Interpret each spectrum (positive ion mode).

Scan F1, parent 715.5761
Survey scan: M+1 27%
[86.0971, 0.076] (C5H12N+)
[89.0602, 0.041]
[125.0007, 0.063] (C2H6O4P+)
[184.0749, 1.000] (C12H10NO+)
Result: Lipid: SM 35:2;O2 (C40H79N2O6P, [M+H]+). It comes off at 6.1 min. Energy setting: 35.

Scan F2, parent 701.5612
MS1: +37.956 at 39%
[86.0969, 0.063] (C5H12N+)
[89.0603, 0.119]
[125.0005, 0.050] (C2H6O4P+)
[133.0868, 0.074]
[184.0749, 1.000] (C12H10NO+)
[701.5645, 0.103] (precursor)
Result: Level 3: SM 34:2;O2 | C39H77N2O6P | [M+H]+. It comes off at 6.1 min. Energy setting: 35.

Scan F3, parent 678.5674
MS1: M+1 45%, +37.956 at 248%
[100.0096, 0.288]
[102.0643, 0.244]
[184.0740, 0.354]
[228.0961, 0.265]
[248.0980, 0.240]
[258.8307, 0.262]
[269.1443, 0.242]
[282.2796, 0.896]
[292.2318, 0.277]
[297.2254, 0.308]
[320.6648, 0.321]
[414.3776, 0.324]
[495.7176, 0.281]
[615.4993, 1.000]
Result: Not annotated. It comes off at 6.1 min. Energy setting: 35.

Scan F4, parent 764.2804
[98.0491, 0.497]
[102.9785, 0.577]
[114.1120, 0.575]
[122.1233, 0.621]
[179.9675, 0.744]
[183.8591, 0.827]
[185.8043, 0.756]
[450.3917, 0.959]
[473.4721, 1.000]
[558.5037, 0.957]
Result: No annotation. It comes off at 6.2 min. Energy setting: 35.

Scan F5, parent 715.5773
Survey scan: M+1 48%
[86.0970, 0.085] (C5H12N+)
[89.0600, 0.045]
[125.0008, 0.064] (C2H6O4P+)
[184.0749, 1.000] (C12H10NO+)
[695.5171, 0.042]
Result: Lipid: SM 35:2;O2 (C40H79N2O6P, [M+H]+). It comes off at 6.1 min. Energy setting: 35.

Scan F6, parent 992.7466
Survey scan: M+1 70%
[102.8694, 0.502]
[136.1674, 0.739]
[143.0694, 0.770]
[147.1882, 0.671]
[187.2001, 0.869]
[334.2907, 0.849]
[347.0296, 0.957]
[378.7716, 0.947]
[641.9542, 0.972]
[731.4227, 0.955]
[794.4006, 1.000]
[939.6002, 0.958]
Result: No confident match or formula. It comes off at 6.2 min. Energy setting: 35.

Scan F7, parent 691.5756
[86.0964, 0.095] (C5H12N+)
[125.0000, 0.071] (C2H6O4P+)
[133.0860, 0.047]
[184.0736, 1.000] (C5H15NO4P+)
[691.5782, 0.041] (precursor)
Result: Ion C38H80N2O6P+, likely [M+H]+ of C38H79N2O6P; structure open. Likely class: Sphingolipids. Confidence 0.91. It comes off at 6.2 min. Energy setting: 35.

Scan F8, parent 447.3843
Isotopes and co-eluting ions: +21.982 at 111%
[71.0856, 0.054] (C5H11+)
[83.0856, 0.041] (C6H11+)
[85.1012, 0.067] (C6H13+)
[89.0598, 0.097]
[107.0858, 0.100] (C8H11+)
[133.0861, 0.061]
[135.0805, 0.331] (C9H11O+)
[139.0757, 0.053] (C8H11O2+)
[149.0235, 0.048]
[163.0756, 0.312] (C10H11O2+)
[165.0912, 1.000] (C10H13O2+)
[181.0860, 0.048] (C10H13O3+)
[205.1215, 0.052] (C13H17O2+)
[322.0790, 0.042]
[401.3777, 0.054] (C28H49O+ (loss of CH2O2))
[429.3739, 0.460] (C29H49O2+ (loss of H2O))
[447.3850, 0.329] (precursor)
Result: Ion C29H51O3+, likely [M+H]+ of C29H50O3; structure open. Confidence 0.86. It comes off at 6.2 min. Energy setting: 35.
Candidates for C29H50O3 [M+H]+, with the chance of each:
  0.50 Tocopherylquinone, CC1=C(C)C(=O)C(CCC(C)(O)CCCC(C)CCCC(C)CCCC(C)C)=C(C)C1=O
  0.06 CC1=C(C)C(=O)C2(CCC(C)CCCC(C)CCCC(C)CCCC(C)C)OC2(C)C1=O
  0.06 CC1=C(C)C2=C(CCC(C)(CCCC(C)CCCC(C)CCCC(C)C)O2)C(C)(O)C1=O
  0.05 Cc1c(O)c(C)c2c(c1CO)OC(C)(CCCC(C)CCCC(C)CCCC(C)C)CC2
  0.04 CC1=C(C)C(C)(O)C(=O)C2=C1OC(C)(CCCC(C)CCCC(C)CCCC(C)C)CC2
  0.29 other

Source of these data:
Organism: Homo sapiens
Acquired on: Obitrap ID-X Tribrid
Study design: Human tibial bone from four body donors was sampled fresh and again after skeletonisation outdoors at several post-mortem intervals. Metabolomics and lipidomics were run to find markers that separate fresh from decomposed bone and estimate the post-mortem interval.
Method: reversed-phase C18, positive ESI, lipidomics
Decomposition stage: Fresh
Time: 2-10 days (fresh, pre-placement)
Clinical group: deceased body donor
Material: tibial bone
Dataset: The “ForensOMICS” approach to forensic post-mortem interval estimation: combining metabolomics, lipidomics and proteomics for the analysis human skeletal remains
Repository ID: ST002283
